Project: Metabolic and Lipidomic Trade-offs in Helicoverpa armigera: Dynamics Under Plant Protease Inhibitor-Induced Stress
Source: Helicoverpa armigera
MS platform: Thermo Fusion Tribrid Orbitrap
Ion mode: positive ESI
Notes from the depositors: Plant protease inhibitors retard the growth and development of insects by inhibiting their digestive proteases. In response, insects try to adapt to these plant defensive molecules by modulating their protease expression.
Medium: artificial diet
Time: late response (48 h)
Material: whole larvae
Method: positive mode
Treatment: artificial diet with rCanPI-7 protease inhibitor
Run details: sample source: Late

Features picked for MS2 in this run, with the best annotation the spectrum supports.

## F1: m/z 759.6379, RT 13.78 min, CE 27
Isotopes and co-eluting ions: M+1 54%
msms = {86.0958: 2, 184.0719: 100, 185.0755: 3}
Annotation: [M+H]+ of SM 38:1;O2, C43H87N2O6P.
Peak formulas, by exact mass: 184.0719 C5H15NO4P+

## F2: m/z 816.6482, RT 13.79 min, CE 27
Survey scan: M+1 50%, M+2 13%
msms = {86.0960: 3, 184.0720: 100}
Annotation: C46H91NO8P+; most likely C46H90NO8P as [M+H]+. No structure assigned. Class: Glycerophospholipids.
Peak formulas, by exact mass: 184.0720 C5H15NO4P+

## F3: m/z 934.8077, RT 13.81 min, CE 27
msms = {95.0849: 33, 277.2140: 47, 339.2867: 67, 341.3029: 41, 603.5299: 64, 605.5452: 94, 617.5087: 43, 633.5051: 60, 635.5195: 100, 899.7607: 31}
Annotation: Ion formula probably C57H108NO8+.
Peak formulas, by exact mass: 899.7607 C57H103O7+ (H2O + NH3 lost); 635.5195 C39H71O6+; 633.5051 C39H69O6+; 617.5087 C39H69O5+; 605.5452 C39H73O4+; 603.5299 C39H71O4+; 341.3029 C21H41O3+; 339.2867 C21H39O3+; 277.2140 C18H29O2+; 95.0849 C7H11+

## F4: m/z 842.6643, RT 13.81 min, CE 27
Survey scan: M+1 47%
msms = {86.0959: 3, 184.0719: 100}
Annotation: C48H93NO8P+; most likely C48H92NO8P as [M+H]+. No structure assigned. Class: Glycerophospholipids.
Peak formulas, by exact mass: 184.0719 C5H15NO4P+

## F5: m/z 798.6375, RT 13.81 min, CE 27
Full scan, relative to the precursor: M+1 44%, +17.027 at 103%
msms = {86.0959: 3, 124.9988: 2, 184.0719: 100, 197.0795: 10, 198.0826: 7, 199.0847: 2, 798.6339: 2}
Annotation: Lipid: PC O-38:3 (C46H88NO7P, [M+H]+). Sum composition; the individual chains are not resolved.
Peak formulas, by exact mass: 798.6339 precursor; 197.0795 C10H13O4+; 184.0719 C5H15NO4P+

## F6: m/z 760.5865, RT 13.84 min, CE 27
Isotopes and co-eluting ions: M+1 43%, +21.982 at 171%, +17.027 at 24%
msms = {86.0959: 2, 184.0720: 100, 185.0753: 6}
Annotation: C42H83NO8P+; most likely C42H82NO8P as [M+H]+. No structure assigned. Class: Glycerophospholipids.
Peak formulas, by exact mass: 184.0720 C5H15NO4P+

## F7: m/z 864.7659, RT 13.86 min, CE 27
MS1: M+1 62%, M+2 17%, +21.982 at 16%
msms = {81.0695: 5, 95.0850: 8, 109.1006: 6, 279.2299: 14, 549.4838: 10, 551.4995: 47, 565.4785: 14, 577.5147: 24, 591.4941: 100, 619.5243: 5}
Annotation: Ion formula probably C53H102NO7+.
Peak formulas, by exact mass: 619.5243 C39H71O5+; 591.4941 C37H67O5+; 577.5147 C37H69O4+; 565.4785 C35H65O5+; 551.4995 C35H67O4+; 549.4838 C35H65O4+; 279.2299 C18H31O2+; 109.1006 C8H13+; 95.0850 C7H11+; 81.0695 C6H9+

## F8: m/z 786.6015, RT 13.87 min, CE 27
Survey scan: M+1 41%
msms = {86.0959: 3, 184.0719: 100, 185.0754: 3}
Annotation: The ion is C44H85NO8P+. Class: Glycerophospholipids.
Peak formulas, by exact mass: 184.0719 C5H15NO4P+

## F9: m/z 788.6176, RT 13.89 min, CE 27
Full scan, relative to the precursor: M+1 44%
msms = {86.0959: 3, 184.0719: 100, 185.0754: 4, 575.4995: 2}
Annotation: Level 3: PC 36:1 | C44H86NO8P | [M+H]+.
Peak formulas, by exact mass: 184.0719 C5H15NO4P+

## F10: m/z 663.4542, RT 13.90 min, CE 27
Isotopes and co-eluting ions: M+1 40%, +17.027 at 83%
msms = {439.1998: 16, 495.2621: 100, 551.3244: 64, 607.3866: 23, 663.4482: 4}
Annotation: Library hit: Tris(2,4-di-tert-butylphenyl)phosphate; C42H63O4P; [M+H]+; CC(C)(C)c1ccc(OP(=O)(Oc2ccc(C(C)(C)C)cc2C(C)(C)C)Oc2ccc(C(C)(C)C)cc2C(C)(C)C)c(C(C)(C)C)c1. Belongs to Organic phosphoric acids and derivatives.
Peak formulas, by exact mass: 663.4482 precursor; 607.3866 C38H56O4P+ (C4H8 lost); 551.3244 C34H48O4P+ (C8H16 lost); 495.2621 C30H40O4P+ (C12H24 lost); 439.1998 C26H32O4P+

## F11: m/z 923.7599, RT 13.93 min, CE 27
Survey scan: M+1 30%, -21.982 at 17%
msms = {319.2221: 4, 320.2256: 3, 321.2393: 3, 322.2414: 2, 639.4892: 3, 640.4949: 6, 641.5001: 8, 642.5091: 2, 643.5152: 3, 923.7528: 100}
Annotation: The ion is C61H99N2O4+. Another ion of the same compound would help confirm this.
Peak formulas, by exact mass: 923.7528 precursor; 643.5152 C43H67N2O2+; 642.5091 C43H66N2O2+•; 641.5001 C43H65N2O2+; 640.4949 C43H64N2O2+•; 321.2393 C20H33O3+

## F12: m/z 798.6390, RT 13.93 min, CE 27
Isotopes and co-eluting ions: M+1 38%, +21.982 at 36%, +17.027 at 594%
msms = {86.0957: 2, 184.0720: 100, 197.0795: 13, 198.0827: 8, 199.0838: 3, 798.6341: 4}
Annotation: [M+H]+ of PC O-38:3, C46H88NO7P (rule-based lipid annotation). Only the total of carbons and double bonds is known.
Peak formulas, by exact mass: 798.6341 precursor; 197.0795 C10H13O4+; 184.0720 C5H15NO4P+

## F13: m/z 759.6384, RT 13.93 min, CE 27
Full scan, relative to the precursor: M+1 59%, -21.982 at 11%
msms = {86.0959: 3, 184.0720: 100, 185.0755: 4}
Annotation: [M+H]+ of SM 38:1;O2, C43H87N2O6P.
Peak formulas, by exact mass: 184.0720 C5H15NO4P+

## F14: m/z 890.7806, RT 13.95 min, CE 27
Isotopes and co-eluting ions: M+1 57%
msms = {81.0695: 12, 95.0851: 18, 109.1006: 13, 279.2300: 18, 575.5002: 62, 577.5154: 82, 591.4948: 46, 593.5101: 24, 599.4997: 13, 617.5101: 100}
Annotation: Ion formula probably C55H104NO7+.
Peak formulas, by exact mass: 617.5101 C39H69O5+; 593.5101 C37H69O5+; 591.4948 C37H67O5+; 577.5154 C37H69O4+; 575.5002 C37H67O4+; 279.2300 C18H31O2+; 109.1006 C8H13+; 95.0851 C7H11+; 81.0695 C6H9+

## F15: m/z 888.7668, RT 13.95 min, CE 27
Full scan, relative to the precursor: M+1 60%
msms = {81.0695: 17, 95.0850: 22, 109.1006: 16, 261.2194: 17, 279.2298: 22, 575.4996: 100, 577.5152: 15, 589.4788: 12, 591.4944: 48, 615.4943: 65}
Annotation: Ion formula probably C55H102NO7+.
Peak formulas, by exact mass: 615.4943 C39H67O5+; 591.4944 C37H67O5+; 589.4788 C37H65O5+; 577.5152 C37H69O4+; 575.4996 C37H67O4+; 279.2298 C18H31O2+; 261.2194 C18H29O+; 109.1006 C8H13+; 95.0850 C7H11+; 81.0695 C6H9+

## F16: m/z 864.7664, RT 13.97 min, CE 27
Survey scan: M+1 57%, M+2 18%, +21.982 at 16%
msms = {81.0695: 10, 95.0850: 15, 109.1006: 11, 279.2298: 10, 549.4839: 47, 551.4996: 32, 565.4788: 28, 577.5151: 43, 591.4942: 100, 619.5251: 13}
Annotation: Ion formula probably C53H102NO7+.
Peak formulas, by exact mass: 619.5251 C39H71O5+; 591.4942 C37H67O5+; 577.5151 C37H69O4+; 565.4788 C35H65O5+; 551.4996 C35H67O4+; 549.4839 C35H65O4+; 279.2298 C18H31O2+; 109.1006 C8H13+; 95.0850 C7H11+; 81.0695 C6H9+

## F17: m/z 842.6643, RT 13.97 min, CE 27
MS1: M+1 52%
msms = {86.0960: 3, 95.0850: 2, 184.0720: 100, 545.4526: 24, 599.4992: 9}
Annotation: phosphatidylcholine; PC 40:2; C48H92NO8P; [M+H]+. Sum composition; the individual chains are not resolved.
Peak formulas, by exact mass: 545.4526 C35H61O4+; 184.0720 C5H15NO4P+

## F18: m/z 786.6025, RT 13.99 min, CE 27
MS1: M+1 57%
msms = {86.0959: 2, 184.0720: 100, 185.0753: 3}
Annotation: The ion is C44H85NO8P+. Class: Glycerophospholipids.
Peak formulas, by exact mass: 184.0720 C5H15NO4P+

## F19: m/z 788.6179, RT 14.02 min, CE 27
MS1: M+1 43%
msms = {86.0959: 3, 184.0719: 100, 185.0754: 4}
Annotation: C44H87NO8P+; most likely C44H86NO8P as [M+H]+. No structure assigned. Class: Glycerophospholipids.
Peak formulas, by exact mass: 184.0719 C5H15NO4P+

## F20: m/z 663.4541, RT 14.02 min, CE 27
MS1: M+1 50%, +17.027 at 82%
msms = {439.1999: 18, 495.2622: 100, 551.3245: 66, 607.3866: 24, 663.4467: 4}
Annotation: Neutral formula C42H63O4P ([M+H]+); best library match Tris(2,4-di-tert-butylphenyl)phosphate, SMILES CC(C)(C)c1ccc(OP(=O)(Oc2ccc(C(C)(C)C)cc2C(C)(C)C)Oc2ccc(C(C)(C)C)cc2C(C)(C)C)c(C(C)(C)C)c1. Compound class: Organic acids and derivatives > Organic phosphoric acids and derivatives.
Peak formulas, by exact mass: 663.4467 precursor; 607.3866 C38H56O4P+ (C4H8 lost); 551.3245 C34H48O4P+ (C8H16 lost); 495.2622 C30H40O4P+ (C12H24 lost); 439.1999 C26H32O4P+

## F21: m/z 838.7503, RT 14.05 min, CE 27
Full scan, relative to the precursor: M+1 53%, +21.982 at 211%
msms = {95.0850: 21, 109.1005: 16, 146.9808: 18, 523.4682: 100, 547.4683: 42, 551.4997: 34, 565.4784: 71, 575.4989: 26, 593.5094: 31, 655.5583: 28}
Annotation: The ion is C51H100NO7+. Class: Glycerolipids.
Peak formulas, by exact mass: 593.5094 C37H69O5+; 565.4784 C35H65O5+; 551.4997 C35H67O4+; 523.4682 C33H63O4+; 109.1005 C8H13+; 95.0850 C7H11+

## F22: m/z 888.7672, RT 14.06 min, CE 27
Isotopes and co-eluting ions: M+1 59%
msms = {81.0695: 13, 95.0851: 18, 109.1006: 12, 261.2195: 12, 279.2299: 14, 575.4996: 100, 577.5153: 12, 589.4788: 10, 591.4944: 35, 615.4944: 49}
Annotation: Ion formula probably C55H102NO7+.
Peak formulas, by exact mass: 615.4944 C39H67O5+; 591.4944 C37H67O5+; 589.4788 C37H65O5+; 577.5153 C37H69O4+; 575.4996 C37H67O4+; 279.2299 C18H31O2+; 261.2195 C18H29O+; 109.1006 C8H13+; 95.0851 C7H11+; 81.0695 C6H9+

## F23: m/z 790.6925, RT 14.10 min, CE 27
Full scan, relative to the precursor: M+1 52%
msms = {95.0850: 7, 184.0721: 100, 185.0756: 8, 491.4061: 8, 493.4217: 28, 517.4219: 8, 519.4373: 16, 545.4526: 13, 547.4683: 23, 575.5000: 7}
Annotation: Level 3: TG 46:3 | C49H88O6 | [M+NH4]+. Only the total of carbons and double bonds is known.
Peak formulas, by exact mass: 575.5000 C37H67O4+; 547.4683 C35H63O4+; 545.4526 C35H61O4+; 519.4373 C33H59O4+; 517.4219 C33H57O4+; 493.4217 C31H57O4+; 491.4061 C31H55O4+; 95.0850 C7H11+

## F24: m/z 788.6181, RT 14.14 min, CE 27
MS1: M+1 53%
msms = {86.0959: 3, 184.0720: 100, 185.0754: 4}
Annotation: C44H87NO8P+; most likely C44H86NO8P as [M+H]+. No structure assigned. Class: Glycerophospholipids.
Peak formulas, by exact mass: 184.0720 C5H15NO4P+

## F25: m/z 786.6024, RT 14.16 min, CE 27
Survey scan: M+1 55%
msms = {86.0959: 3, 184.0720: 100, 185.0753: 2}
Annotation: The ion is C44H85NO8P+. Class: Glycerophospholipids.
Peak formulas, by exact mass: 184.0720 C5H15NO4P+

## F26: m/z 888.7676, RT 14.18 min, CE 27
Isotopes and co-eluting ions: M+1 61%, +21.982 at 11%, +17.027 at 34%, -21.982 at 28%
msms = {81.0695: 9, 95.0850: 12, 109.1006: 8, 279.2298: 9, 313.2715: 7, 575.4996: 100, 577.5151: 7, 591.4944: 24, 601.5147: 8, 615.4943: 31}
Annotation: Ion formula probably C55H102NO7+.
Peak formulas, by exact mass: 615.4943 C39H67O5+; 601.5147 C39H69O4+; 591.4944 C37H67O5+; 577.5151 C37H69O4+; 575.4996 C37H67O4+; 313.2715 C19H37O3+; 279.2298 C18H31O2+; 109.1006 C8H13+; 95.0850 C7H11+; 81.0695 C6H9+

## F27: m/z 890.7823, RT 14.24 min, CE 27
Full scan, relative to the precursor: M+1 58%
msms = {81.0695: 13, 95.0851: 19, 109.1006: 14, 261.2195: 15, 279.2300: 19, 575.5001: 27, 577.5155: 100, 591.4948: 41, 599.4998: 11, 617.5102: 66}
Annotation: Ion formula probably C55H104NO7+.
Peak formulas, by exact mass: 617.5102 C39H69O5+; 591.4948 C37H67O5+; 577.5155 C37H69O4+; 575.5001 C37H67O4+; 279.2300 C18H31O2+; 261.2195 C18H29O+; 109.1006 C8H13+; 95.0851 C7H11+; 81.0695 C6H9+

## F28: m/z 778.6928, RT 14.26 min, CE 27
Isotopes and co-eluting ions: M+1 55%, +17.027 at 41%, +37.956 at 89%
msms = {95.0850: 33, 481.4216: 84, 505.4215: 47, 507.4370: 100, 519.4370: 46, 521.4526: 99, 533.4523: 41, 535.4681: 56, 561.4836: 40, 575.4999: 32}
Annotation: [M+NH4]+ of TG 45:2, C48H88O6 (rule-based lipid annotation).
Peak formulas, by exact mass: 575.4999 C37H67O4+; 561.4836 C36H65O4+; 535.4681 C34H63O4+; 533.4523 C34H61O4+; 521.4526 C33H61O4+; 519.4370 C33H59O4+; 507.4370 C32H59O4+; 505.4215 C32H57O4+; 481.4216 C30H57O4+; 95.0850 C7H11+

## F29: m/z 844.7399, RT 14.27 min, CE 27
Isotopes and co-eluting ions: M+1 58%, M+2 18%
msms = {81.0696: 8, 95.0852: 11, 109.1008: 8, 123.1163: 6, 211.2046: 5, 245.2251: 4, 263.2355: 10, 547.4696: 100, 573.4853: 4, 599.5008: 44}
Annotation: Level 3: TG 50:4 | C53H94O6 | [M+NH4]+.
Peak formulas, by exact mass: 599.5008 C39H67O4+; 573.4853 C37H65O4+; 547.4696 C35H63O4+; 263.2355 C18H31O+; 245.2251 C18H29+; 211.2046 C14H27O+; 123.1163 C9H15+; 109.1008 C8H13+; 95.0852 C7H11+; 81.0696 C6H9+

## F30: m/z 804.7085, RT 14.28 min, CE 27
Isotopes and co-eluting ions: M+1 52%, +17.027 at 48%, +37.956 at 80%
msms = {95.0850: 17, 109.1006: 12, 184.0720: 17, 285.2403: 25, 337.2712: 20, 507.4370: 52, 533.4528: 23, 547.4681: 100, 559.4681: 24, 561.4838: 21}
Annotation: [M+NH4]+ of TG 47:3, C50H90O6 (rule-based lipid annotation). Sum composition; the individual chains are not resolved.
Peak formulas, by exact mass: 561.4838 C36H65O4+; 559.4681 C36H63O4+; 547.4681 C35H63O4+; 533.4528 C34H61O4+; 507.4370 C32H59O4+; 337.2712 C21H37O3+; 285.2403 C17H33O3+; 109.1006 C8H13+; 95.0850 C7H11+

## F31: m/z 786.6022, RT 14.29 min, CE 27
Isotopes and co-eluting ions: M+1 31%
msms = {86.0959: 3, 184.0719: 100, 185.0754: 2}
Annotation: The ion is C44H85NO8P+. Class: Glycerophospholipids.
Peak formulas, by exact mass: 184.0719 C5H15NO4P+

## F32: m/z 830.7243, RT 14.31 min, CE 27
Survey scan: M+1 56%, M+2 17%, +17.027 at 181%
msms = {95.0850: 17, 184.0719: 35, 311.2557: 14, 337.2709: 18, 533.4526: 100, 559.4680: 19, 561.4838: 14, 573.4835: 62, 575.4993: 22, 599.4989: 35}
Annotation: Level 3: TG 49:4 | C52H92O6 | [M+NH4]+.
Peak formulas, by exact mass: 599.4989 C39H67O4+; 575.4993 C37H67O4+; 573.4835 C37H65O4+; 561.4838 C36H65O4+; 559.4680 C36H63O4+; 533.4526 C34H61O4+; 337.2709 C21H37O3+; 311.2557 C19H35O3+; 95.0850 C7H11+

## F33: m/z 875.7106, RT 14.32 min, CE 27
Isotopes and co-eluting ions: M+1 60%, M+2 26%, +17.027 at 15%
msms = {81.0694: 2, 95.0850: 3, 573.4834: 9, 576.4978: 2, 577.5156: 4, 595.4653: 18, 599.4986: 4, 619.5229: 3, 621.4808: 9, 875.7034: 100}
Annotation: Ion formula probably C55H96NaO6+.
Peak formulas, by exact mass: 875.7034 precursor; 621.4808 C39H66NaO4+; 619.5229 C37H72NaO5+; 595.4653 C37H64NaO4+; 95.0850 C7H11+; 81.0694 C6H9+

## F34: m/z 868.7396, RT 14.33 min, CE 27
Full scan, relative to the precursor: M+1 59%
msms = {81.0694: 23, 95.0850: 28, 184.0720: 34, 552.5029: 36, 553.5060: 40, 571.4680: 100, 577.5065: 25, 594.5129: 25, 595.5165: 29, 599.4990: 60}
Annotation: Level 3: TG 52:6 | C55H94O6 | [M+NH4]+.
Peak formulas, by exact mass: 599.4990 C39H67O4+; 571.4680 C37H63O4+; 95.0850 C7H11+; 81.0694 C6H9+

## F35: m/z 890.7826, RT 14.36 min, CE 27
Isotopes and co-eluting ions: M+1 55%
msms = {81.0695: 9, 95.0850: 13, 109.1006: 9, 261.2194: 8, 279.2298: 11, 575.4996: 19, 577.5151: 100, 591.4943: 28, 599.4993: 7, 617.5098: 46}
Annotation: Ion formula probably C55H104NO7+.
Peak formulas, by exact mass: 617.5098 C39H69O5+; 591.4943 C37H67O5+; 577.5151 C37H69O4+; 575.4996 C37H67O4+; 279.2298 C18H31O2+; 261.2194 C18H29O+; 109.1006 C8H13+; 95.0850 C7H11+; 81.0695 C6H9+

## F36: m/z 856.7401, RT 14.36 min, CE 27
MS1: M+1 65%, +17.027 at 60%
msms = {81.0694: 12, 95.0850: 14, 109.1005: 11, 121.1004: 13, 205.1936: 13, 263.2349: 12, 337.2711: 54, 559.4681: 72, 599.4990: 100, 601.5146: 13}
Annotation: Lipid: TG 51:5 (C54H94O6, [M+NH4]+). Sum composition; the individual chains are not resolved.
Peak formulas, by exact mass: 601.5146 C39H69O4+; 599.4990 C39H67O4+; 559.4681 C36H63O4+; 337.2711 C21H37O3+; 263.2349 C18H31O+; 205.1936 C15H25+; 121.1004 C9H13+; 109.1005 C8H13+; 95.0850 C7H11+; 81.0694 C6H9+

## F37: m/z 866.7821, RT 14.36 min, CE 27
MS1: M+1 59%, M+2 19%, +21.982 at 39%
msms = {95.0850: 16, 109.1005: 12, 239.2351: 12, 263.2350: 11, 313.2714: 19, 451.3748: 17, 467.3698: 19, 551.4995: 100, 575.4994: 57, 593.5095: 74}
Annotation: The ion is C53H104NO7+. Class: Glycerolipids.
Peak formulas, by exact mass: 593.5095 C37H69O5+; 551.4995 C35H67O4+; 467.3698 C28H51O5+; 451.3748 C28H51O4+; 313.2714 C19H37O3+; 263.2350 C18H31O+; 239.2351 C16H31O+; 109.1005 C8H13+; 95.0850 C7H11+

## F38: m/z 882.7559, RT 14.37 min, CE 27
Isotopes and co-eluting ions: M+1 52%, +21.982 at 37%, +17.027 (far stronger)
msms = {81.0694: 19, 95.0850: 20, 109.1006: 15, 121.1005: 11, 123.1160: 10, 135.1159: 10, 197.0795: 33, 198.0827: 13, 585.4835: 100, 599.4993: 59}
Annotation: Lipid: TG 53:6 (C56H96O6, [M+NH4]+). Only the total of carbons and double bonds is known.
Peak formulas, by exact mass: 599.4993 C39H67O4+; 585.4835 C38H65O4+; 197.0795 C10H13O4+; 135.1159 C10H15+; 123.1160 C9H15+; 121.1005 C9H13+; 109.1006 C8H13+; 95.0850 C7H11+; 81.0694 C6H9+
